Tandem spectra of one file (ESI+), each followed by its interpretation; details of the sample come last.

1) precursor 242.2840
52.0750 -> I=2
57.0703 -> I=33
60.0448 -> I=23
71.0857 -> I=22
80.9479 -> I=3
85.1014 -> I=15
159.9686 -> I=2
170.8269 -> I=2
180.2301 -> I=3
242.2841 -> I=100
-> Ion formula C16H36N+; adduct and structure open. (p = 1.00). Observed at 290 s.
Peak formulas, by exact mass: 57.0703 C4H9+ loss of C12H27N; 71.0857 C5H11+ loss of C11H25N; 85.1014 C6H13+ loss of C10H23N; 242.2841 C16H36N+ precursor

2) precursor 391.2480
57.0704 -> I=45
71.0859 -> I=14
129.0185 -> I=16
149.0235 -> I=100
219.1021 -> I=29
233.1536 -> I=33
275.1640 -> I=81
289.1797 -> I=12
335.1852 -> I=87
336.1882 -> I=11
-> Ion C23H35O5+, likely [M+H]+ of C23H34O5; structure open. (p = 0.97). Observed at 292 s.
Peak formulas, by exact mass: 57.0704 C4H9+; 71.0859 C5H11+; 129.0185 C5H5O4+; 149.0235 C8H5O3+; 219.1021 C13H15O3+ loss of C10H20O2; 233.1536 C15H21O2+ loss of C8H14O3; 275.1640 C17H23O3+ loss of C6H12O2; 289.1797 C18H25O3+ loss of C5H10O2; 335.1852 C19H27O5+ loss of C4H8

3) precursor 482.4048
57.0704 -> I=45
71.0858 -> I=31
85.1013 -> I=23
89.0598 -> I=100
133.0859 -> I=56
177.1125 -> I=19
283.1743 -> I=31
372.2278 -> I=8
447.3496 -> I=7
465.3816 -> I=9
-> Ion C25H56NO7+, likely [M+NH4]+ of C25H52O7; structure open. (p = 0.98). Observed at 301 s.
Candidates for C25H52O7 [M+NH4]+, with the chance of each: CCCCCCCCCCCCCOCCOCCOCCOCCOCCOCCO: 0.30; CC(C)CCCCCCCCCCOCCOCCOCCOCCOCCOCCO: 0.11; none of these: 0.59
Peak formulas, by exact mass: 57.0704 C4H9+; 71.0858 C5H11+; 85.1013 C6H13+; 283.1743 C12H27O7+ loss of C13H29N

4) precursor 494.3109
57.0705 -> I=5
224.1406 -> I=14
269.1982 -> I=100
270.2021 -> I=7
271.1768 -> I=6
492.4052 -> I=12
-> Not annotated. Observed at 302 s.

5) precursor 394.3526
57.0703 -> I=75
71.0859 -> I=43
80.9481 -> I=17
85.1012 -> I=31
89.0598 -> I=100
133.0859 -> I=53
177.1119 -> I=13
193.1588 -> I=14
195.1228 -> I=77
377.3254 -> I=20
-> Ion C21H48NO5+, likely [M+NH4]+ of C21H44O5; structure open. (p = 0.98). Observed at 303 s.
Candidates for C21H44O5 [M+NH4]+, with the chance of each: 2-[2-[2-(2-tridecoxyethoxy)ethoxy]ethoxy]ethanol, CCCCCCCCCCCCCOCCOCCOCCOCCO: 0.30; 2-[2-[2-[2-(11-methyldodecoxy)ethoxy]ethoxy]ethoxy]ethanol, CC(C)CCCCCCCCCCOCCOCCOCCOCCO: 0.05; none of these: 0.65
Peak formulas, by exact mass: 57.0703 C4H9+; 71.0859 C5H11+; 85.1012 C6H13+; 193.1588 C13H21O+; 195.1228 C8H19O5+ loss of C13H29N; 377.3254 C21H45O5+ loss of NH3

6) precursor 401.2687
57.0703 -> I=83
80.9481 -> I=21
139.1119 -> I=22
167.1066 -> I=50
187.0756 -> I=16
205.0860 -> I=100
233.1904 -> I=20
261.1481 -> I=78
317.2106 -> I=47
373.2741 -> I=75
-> Ion formula C25H37O4+; adduct and structure open. (p = 0.99). Observed at 304 s.
Peak formulas, by exact mass: 57.0703 C4H9+; 139.1119 C9H15O+; 167.1066 C10H15O2+; 187.0756 C12H11O2+; 205.0860 C12H13O3+ loss of C13H24O; 233.1904 C16H25O+ loss of C9H12O3; 261.1481 C16H21O3+ loss of C9H16O; 317.2106 C20H29O3+ loss of C5H8O; 373.2741 C24H37O3+ loss of CO

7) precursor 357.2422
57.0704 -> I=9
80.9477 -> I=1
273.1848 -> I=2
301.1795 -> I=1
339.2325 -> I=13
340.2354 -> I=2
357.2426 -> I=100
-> Ion formula C23H33O3+; adduct and structure open. (p = 0.99). Observed at 307 s.
Peak formulas, by exact mass: 57.0704 C4H9+; 273.1848 C18H25O2+ loss of C5H8O; 301.1795 C19H25O3+ loss of C4H8; 339.2325 C23H31O2+ loss of H2O; 357.2426 C23H33O3+ precursor

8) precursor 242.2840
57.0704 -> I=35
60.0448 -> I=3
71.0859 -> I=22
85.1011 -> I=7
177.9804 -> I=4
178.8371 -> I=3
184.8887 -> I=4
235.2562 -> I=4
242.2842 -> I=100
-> Ion formula C16H36N+; adduct and structure open. Class: Organonitrogen compounds. (p = 1.00). Observed at 313 s.
Peak formulas, by exact mass: 57.0704 C4H9+ loss of C12H27N; 71.0859 C5H11+ loss of C11H25N; 85.1011 C6H13+ loss of C10H23N; 242.2842 C16H36N+ precursor

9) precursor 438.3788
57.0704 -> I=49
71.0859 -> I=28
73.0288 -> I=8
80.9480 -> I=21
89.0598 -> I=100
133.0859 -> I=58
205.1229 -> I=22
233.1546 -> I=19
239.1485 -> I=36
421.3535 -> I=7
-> Ion C23H52NO6+, likely [M+NH4]+ of C23H48O6; structure open. (p = 0.95). Observed at 313 s.
Candidates for C23H48O6 [M+NH4]+, with the chance of each: 2-[2-[2-[2-(2-tridecoxyethoxy)ethoxy]ethoxy]ethoxy]ethanol, CCCCCCCCCCCCCOCCOCCOCCOCCOCCO: 0.30; none of these: 0.70
Peak formulas, by exact mass: 57.0704 C4H9+; 71.0859 C5H11+; 73.0288 C3H5O2+; 239.1485 C10H23O6+ loss of C13H29N; 421.3535 C23H49O6+ loss of NH3

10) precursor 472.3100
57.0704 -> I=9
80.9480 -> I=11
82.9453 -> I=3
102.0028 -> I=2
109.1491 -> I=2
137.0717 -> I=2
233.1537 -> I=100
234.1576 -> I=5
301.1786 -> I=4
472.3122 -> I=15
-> Not annotated. Observed at 316 s.

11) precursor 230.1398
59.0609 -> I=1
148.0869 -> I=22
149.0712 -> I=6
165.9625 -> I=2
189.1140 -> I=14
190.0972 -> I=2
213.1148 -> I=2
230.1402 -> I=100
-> Ion formula C12H16N5+; adduct and structure open. (p = 0.94). Observed at 317 s.
Peak formulas, by exact mass: 59.0609 C2H7N2+ loss of C10H9N3; 148.0869 C8H10N3+ loss of C4H6N2; 189.1140 C10H13N4+ loss of C2H3N; 230.1402 C12H16N5+ precursor

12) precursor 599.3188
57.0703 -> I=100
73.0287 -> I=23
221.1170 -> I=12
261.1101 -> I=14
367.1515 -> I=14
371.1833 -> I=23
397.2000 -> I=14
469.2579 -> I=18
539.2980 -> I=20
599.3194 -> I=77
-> Ion C32H48NaO9+, likely [M+Na]+ of C32H48O9; structure open. (p = 0.92). Observed at 318 s.
Peak formulas, by exact mass: 57.0703 C4H9+; 73.0287 C3H5O2+; 221.1170 C13H17O3+; 261.1101 C13H18NaO4+; 367.1515 C20H24NaO5+; 371.1833 C20H28NaO5+; 539.2980 C30H44NaO7+ loss of C2H4O2; 599.3194 C32H48NaO9+ precursor

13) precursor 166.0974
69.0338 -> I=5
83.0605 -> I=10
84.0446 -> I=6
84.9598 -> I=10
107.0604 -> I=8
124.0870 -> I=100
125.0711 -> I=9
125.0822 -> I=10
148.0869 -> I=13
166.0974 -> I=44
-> Ion formula C8H12N3O+; adduct and structure open. (p = 0.99). Observed at 322 s.
Peak formulas, by exact mass: 69.0338 C4H5O+ loss of C4H7N3; 83.0605 C4H7N2+ loss of C4H5NO; 84.0446 C4H6NO+ loss of C4H6N2; 107.0604 C6H7N2+ loss of C2H5NO; 124.0870 C6H10N3+ loss of C2H2O; 125.0711 C6H9N2O+ loss of C2H3N; 148.0869 C8H10N3+ loss of H2O; 166.0974 C8H12N3O+ precursor

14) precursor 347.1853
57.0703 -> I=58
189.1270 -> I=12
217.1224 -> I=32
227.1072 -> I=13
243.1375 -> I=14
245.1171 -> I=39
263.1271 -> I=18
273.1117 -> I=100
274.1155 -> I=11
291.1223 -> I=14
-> Ion formula C20H27O5+; adduct and structure open. (p = 1.00). Observed at 323 s.
Peak formulas, by exact mass: 57.0703 C4H9+; 189.1270 C13H17O+ loss of C7H10O4; 217.1224 C14H17O2+ loss of C6H10O3; 227.1072 C15H15O2+ loss of C5H12O3; 243.1375 C16H19O2+ loss of C4H8O3; 245.1171 C15H17O3+ loss of C5H10O2; 263.1271 C15H19O4+ loss of C5H8O; 273.1117 C16H17O4+ loss of C4H10O; 291.1223 C16H19O5+ loss of C4H8

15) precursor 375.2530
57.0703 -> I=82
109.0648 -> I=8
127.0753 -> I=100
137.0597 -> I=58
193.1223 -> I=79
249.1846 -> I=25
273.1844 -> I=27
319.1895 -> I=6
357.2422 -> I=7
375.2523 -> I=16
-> Ion formula C23H35O4+; adduct and structure open. (p = 0.96). Observed at 328 s.
Peak formulas, by exact mass: 57.0703 C4H9+; 109.0648 C7H9O+; 127.0753 C7H11O2+; 137.0597 C8H9O2+; 193.1223 C12H17O2+ loss of C11H18O2; 249.1846 C16H25O2+ loss of C7H10O2; 273.1844 C18H25O2+ loss of C5H10O2; 319.1895 C19H27O4+ loss of C4H8; 357.2422 C23H33O3+ loss of H2O; 375.2523 C23H35O4+ precursor

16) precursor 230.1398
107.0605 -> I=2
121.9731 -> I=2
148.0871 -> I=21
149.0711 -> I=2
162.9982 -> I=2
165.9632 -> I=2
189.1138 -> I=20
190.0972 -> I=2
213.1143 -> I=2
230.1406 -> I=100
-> Ion formula C12H16N5+; adduct and structure open. (p = 0.94). Observed at 328 s.
Peak formulas, by exact mass: 107.0605 C6H7N2+ loss of C6H9N3; 148.0871 C8H10N3+ loss of C4H6N2; 189.1138 C10H13N4+ loss of C2H3N; 213.1143 C12H13N4+ loss of NH3; 230.1406 C12H16N5+ precursor

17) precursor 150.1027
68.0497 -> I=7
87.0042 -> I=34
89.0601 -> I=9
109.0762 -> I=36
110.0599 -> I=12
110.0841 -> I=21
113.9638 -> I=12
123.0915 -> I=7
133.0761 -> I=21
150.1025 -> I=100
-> Ion formula C8H12N3+; adduct and structure open. (p = 0.98). Observed at 331 s.
Peak formulas, by exact mass: 68.0497 C4H6N+ loss of C4H6N2; 109.0762 C6H9N2+ loss of C2H3N; 123.0915 C7H11N2+ loss of HCN; 133.0761 C8H9N2+ loss of NH3; 150.1025 C8H12N3+ precursor

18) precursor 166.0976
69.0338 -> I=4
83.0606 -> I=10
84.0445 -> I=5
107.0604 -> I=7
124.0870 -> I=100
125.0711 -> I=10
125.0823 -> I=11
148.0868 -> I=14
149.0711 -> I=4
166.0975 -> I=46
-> Ion formula C8H12N3O+; adduct and structure open. (p = 0.99). Observed at 333 s.
Peak formulas, by exact mass: 83.0606 C4H7N2+ loss of C4H5NO; 84.0445 C4H6NO+ loss of C4H6N2; 107.0604 C6H7N2+ loss of C2H5NO; 124.0870 C6H10N3+ loss of C2H2O; 125.0711 C6H9N2O+ loss of C2H3N; 148.0868 C8H10N3+ loss of H2O; 166.0975 C8H12N3O+ precursor

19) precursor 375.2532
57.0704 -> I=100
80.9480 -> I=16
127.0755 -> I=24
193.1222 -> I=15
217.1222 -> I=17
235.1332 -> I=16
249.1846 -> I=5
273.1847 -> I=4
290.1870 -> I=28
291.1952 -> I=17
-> Ion formula C23H35O4+; adduct and structure open. (p = 0.96). Observed at 342 s.
Peak formulas, by exact mass: 57.0704 C4H9+; 127.0755 C7H11O2+; 193.1222 C12H17O2+ loss of C11H18O2; 217.1222 C14H17O2+ loss of C9H18O2; 235.1332 C14H19O3+ loss of C9H16O; 249.1846 C16H25O2+ loss of C7H10O2; 273.1847 C18H25O2+ loss of C5H10O2; 290.1870 C18H26O3+•; 291.1952 C18H27O3+ loss of C5H8O

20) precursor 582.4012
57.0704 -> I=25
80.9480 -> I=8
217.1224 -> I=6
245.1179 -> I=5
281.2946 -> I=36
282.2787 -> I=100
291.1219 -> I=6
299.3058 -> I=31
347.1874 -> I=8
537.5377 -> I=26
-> Not annotated. Observed at 342 s.

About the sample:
Source given for the study: environmental samples
Instrument: Q Exactive
Study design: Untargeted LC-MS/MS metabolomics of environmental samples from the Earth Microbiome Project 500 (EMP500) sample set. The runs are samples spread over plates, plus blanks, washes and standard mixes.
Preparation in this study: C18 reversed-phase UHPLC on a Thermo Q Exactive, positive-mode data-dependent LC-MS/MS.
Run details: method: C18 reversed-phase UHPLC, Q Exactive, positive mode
Project: EMP 500 Metabolomics
MassIVE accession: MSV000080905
